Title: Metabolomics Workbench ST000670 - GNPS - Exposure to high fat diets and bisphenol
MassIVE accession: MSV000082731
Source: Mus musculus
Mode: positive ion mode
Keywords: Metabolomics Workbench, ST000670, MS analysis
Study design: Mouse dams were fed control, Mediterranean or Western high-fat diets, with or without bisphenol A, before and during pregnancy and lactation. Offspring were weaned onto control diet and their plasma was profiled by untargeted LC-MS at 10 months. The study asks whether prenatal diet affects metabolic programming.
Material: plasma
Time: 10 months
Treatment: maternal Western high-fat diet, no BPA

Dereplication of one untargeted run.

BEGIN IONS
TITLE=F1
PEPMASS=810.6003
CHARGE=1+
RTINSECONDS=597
810.601 100 C46H85NO8P+ (precursor)
184.072 20 C5H15NO4P+
478.389 15 C29H52NO4+
124.997 1
544.341 1
END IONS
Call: Fragments are those of a phosphatidylcholine. Mass fits PC 38:4, C46H84NO8P, as [M+H]+.

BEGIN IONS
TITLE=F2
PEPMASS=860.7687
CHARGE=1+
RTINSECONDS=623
549.485 100 C35H65O4+
575.501 96 C37H67O4+
577.517 75 C37H69O4+
860.771 66 C54H102NO6+ (precursor)
603.532 43 C39H71O4+
551.503 11 C35H67O4+
563.503 11 C36H67O4+
561.488 9 C36H65O4+
587.502 7 C38H67O4+
601.520 6 C39H69O4+
265.252 6 C18H33O+
589.520 4
END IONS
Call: Lipid: TG 51:3 (C54H98O6, [M+NH4]+). Sum composition; the individual chains are not resolved.

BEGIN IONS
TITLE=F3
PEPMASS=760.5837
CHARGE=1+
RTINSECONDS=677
760.583 100 C42H83NO8P+ (precursor)
184.073 27 C5H15NO4P+
591.571 11 C39H75O3+
478.388 5 C29H52NO4+
492.402 4
383.370 3
758.158 1
125.000 1
END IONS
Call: PC 34:1, C42H82NO8P, [M+H]+; phosphatidylcholine by its class-specific fragments.

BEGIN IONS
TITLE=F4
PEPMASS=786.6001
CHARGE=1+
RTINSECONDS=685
786.600 100 C44H85NO8P+ (precursor)
184.073 24 C5H15NO4P+
369.352 15 C27H45+
670.647 3
END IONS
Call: phosphatidylcholine; PC 36:2; C44H84NO8P; [M+H]+. Only the total of carbons and double bonds is known.
